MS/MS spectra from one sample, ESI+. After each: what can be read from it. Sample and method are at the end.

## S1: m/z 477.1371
136.0619;3 227.0532;3 [C8H12NaO6+] 229.0839;6 [C12H14NaO3+] 269.0995;7 [C11H18NaO6+] 271.0425;6 [C9H12NaO8+] 311.1100;21 [C13H20NaO7+] 355.1004;30 [C14H20NaO9+] 391.1373;8 [C18H24NaO8+ (loss of C3H2O3)] 433.1476;51 [C20H26NaO9+ (loss of CO2)] 477.1374;100 [precursor]
Assignment: Likely formula C21H26O11 ([M+Na]+, ion C21H26NaO11+). Retention time: 10.2 min.
Chance of each structure for C21H26O11 [M+Na]+: CC(=CCOC(=O)c1ccccc1)COC1OC(COC(=O)CC(=O)O)C(O)C(O)C1O (in silico), p=0.15 | something else, p=0.85

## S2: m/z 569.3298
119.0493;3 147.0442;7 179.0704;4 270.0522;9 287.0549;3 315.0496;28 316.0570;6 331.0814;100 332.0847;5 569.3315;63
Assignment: No annotation. Retention time: 10.3 min.

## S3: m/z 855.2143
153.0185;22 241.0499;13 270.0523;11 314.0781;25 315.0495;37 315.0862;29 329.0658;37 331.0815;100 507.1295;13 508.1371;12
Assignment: No confident match or formula. Retention time: 10.4 min.

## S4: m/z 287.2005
107.0856;24 [C8H11+] 119.0857;25 [C9H11+] 131.0857;26 [C10H11+] 145.1013;26 [C11H13+] 157.1016;22 [C12H13+] 159.1173;26 [C12H15+] 171.1171;24 [C13H15+] 173.1327;34 [C13H17+] 269.1901;56 [C19H25O+ (loss of H2O)] 287.2004;100 [precursor]
Assignment: Ion formula C19H27O2+; adduct and structure open. Retention time: 10.4 min.

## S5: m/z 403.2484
81.0702;44 [C6H9+] 105.0701;52 [C8H9+] 119.0856;52 [C9H11+] 131.0857;63 [C10H11+] 143.0857;42 [C11H11+] 145.1014;56 [C11H13+] 159.1172;49 [C12H15+] 367.2275;79 [C24H31O3+ (loss of 2 H2O)] 385.2383;70 [C24H33O4+ (loss of H2O)] 403.2516;100 [precursor]
Assignment: Ion formula C24H35O5+; adduct and structure open. Retention time: 10.4 min.

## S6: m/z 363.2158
79.0545;19 [C6H7+] 81.0701;23 [C6H9+] 83.0494;21 [C5H7O+] 91.0544;18 [C7H7+] 93.0700;19 [C7H9+] 95.0857;17 [C7H11+] 105.0700;20 [C8H9+] 111.0443;22 [C6H7O2+] 119.0857;21 [C9H11+] 363.2161;100 [precursor]
Assignment: Best ion formula, uncertain: C21H31O5+. Retention time: 10.4 min.

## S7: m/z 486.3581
81.0701;15 [C6H9+] 105.0700;14 [C8H9+] 117.0700;16 [C9H9+] 119.0857;16 [C9H11+] 131.0857;21 [C10H11+] 145.1014;31 [C11H13+] 159.1171;20 [C12H15+] 173.1328;14 [C13H17+] 371.2953;27 [C25H39O2+] 440.3531;100 [C29H46NO2+ (loss of CH2O2)]
Assignment: Ion formula C30H48NO4+; adduct and structure open. Retention time: 10.4 min.

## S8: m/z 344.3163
81.0702;9 [C6H9+] 88.0759;100 [C4H10NO+] 93.0700;7 [C7H9+] 95.0857;10 [C7H11+] 209.1177;5 270.2791;10 [C17H36NO+ (loss of C3H6O2)] 282.2792;40 [C18H36NO+ (loss of C2H6O2)] 300.2896;45 [C18H38NO2+ (loss of C2H4O)] 326.3057;6 [C20H40NO2+ (loss of H2O)] 344.3167;46 [precursor]
Assignment: Ion formula C20H42NO3+; adduct and structure open. Retention time: 10.4 min.

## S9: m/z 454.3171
79.0545;7 [C6H7+] 81.0701;21 [C6H9+] 107.0856;7 [C8H11+] 208.1337;10 [C12H18NO2+] 210.1492;100 [C12H20NO2+] 228.1599;10 [C12H22NO3+] 256.1909;77 [C14H26NO3+] 284.1854;19 [C15H26NO4+] 302.1959;25 [C15H28NO5+] 319.2271;15 [C20H31O3+]
Assignment: Ion formula C25H44NO6+; adduct and structure open. Retention time: 10.5 min.

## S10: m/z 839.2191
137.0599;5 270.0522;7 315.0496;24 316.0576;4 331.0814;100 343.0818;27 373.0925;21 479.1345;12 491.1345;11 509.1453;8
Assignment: No confident match or formula. Retention time: 10.5 min.

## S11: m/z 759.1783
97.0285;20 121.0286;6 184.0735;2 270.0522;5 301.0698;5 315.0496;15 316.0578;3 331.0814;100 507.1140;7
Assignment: Unassigned. Retention time: 10.6 min.

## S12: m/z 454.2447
142.0501;72 [C6H8NO3+] 156.0658;100 [C7H10NO3+] 184.0608;69 [C8H10NO4+] 212.0554;61 [C9H10NO5+] 312.1589;46 330.1702;56 340.1552;39 [C20H22NO4+] 358.1656;44 [C20H24NO5+ (loss of C3H12O3)] 390.1917;76 [C21H28NO6+ (loss of C2H8O2)] 408.2007;67 [C21H30NO7+ (loss of C2H6O)]
Assignment: Best ion formula, uncertain: C23H36NO8+. Retention time: 10.6 min.

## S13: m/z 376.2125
95.0857;14 [C7H11+] 105.0701;40 [C8H9+] 119.0857;29 [C9H11+] 133.1013;24 145.1014;45 [C11H13+] 159.1172;26 [C12H15+] 175.1484;51 [C13H19+] 201.1640;69 [C15H21+] 302.1741;15 376.2113;100 [precursor]
Assignment: Likely formula C21H29NO5 ([M+H]+, ion C21H30NO5+). Retention time: 10.6 min.

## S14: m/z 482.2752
81.0701;10 [C6H9+] 93.0700;7 [C7H9+] 95.0856;8 [C7H11+] 100.0394;22 [C4H6NO2+] 116.0707;18 [C5H10NO2+] 131.0856;6 [C10H11+] 144.0657;100 [C6H10NO3+] 173.1327;7 [C13H17+] 464.2645;23 [C25H38NO7+ (loss of H2O)] 482.2759;71 [precursor]
Assignment: Ion formula C25H40NO8+; adduct and structure open. Retention time: 10.6 min.

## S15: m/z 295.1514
79.0545;8 [C6H7+] 81.0701;8 [C6H9+] 93.0700;8 [C7H9+] 107.0857;11 [C8H11+] 205.0024;7 248.9920;10 263.1254;21 [C13H20NaO4+ (loss of CH4O)] 276.2036;8 277.2081;14 295.1512;100 [precursor]
Assignment: Ion formula C14H24NaO5+; adduct and structure open. Another ion of the same compound would help confirm this. Retention time: 10.8 min.

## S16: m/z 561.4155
79.0545;52 [C6H7+] 81.0701;100 [C6H9+] 93.0700;72 [C7H9+] 95.0856;71 [C7H11+] 105.0700;71 [C8H9+] 107.0857;55 [C8H11+] 119.0858;52 [C9H11+] 131.0858;59 [C10H11+] 145.1014;56 [C11H13+] 497.3636;52 [C32H49O4+ (loss of C2H8O2)]
Assignment: Likely formula C34H56O6 ([M+H]+, ion C34H57O6+). Retention time: 10.8 min.

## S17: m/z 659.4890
79.0545;66 [C6H7+] 81.0701;100 [C6H9+] 93.0700;77 [C7H9+] 95.0856;87 [C7H11+] 97.1013;58 [C7H13+] 105.0701;71 [C8H9+] 107.0857;74 [C8H11+] 119.0857;63 [C9H11+] 133.1013;65 145.1013;58 [C11H13+]
Assignment: Best formula C40H66O7 as [M+H]+; not identified further. Retention time: 10.8 min.

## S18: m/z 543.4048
79.0545;57 [C6H7+] 81.0702;100 [C6H9+] 91.0544;58 [C7H7+] 93.0701;71 [C7H9+] 95.0857;56 [C7H11+] 105.0700;59 [C8H9+] 131.0858;55 [C10H11+] 451.3206;62 497.3643;78 [C32H49O4+ (loss of C2H6O)] 543.4061;85 [precursor]
Assignment: Ion formula C34H55O5+; adduct and structure open. Retention time: 10.8 min.

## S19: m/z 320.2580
79.0545;43 [C6H7+] 81.0701;64 [C6H9+] 93.0700;65 [C7H9+] 105.0700;48 [C8H9+] 107.0857;54 [C8H11+] 119.0858;48 [C9H11+] 121.1013;41 259.2058;41 [C18H27O+ (loss of C2H7NO)] 275.2006;78 [C18H27O2+ (loss of C2H7N)] 320.2597;100 [precursor]
Assignment: Ion formula C20H34NO2+; adduct and structure open. Retention time: 10.9 min.

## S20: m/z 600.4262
81.0701;11 [C6H9+] 93.0700;10 [C7H9+] 95.0857;15 [C7H11+] 105.0701;10 [C8H9+] 107.0857;12 [C8H11+] 109.1014;17 [C8H13+] 119.0858;11 [C9H11+] 121.1013;15 147.1171;10 [C11H15+] 600.4271;100 [precursor]
Assignment: Ion formula C36H58NO6+; adduct and structure open. Retention time: 11.0 min.

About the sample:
Organism listed for the study: Solanum lycopersicum
Acquired on: Q Exactive
Method: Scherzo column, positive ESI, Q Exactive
Extract: methanol-water (1:1)
Material: soil
Project: Tomato Endophyte Positive Mode
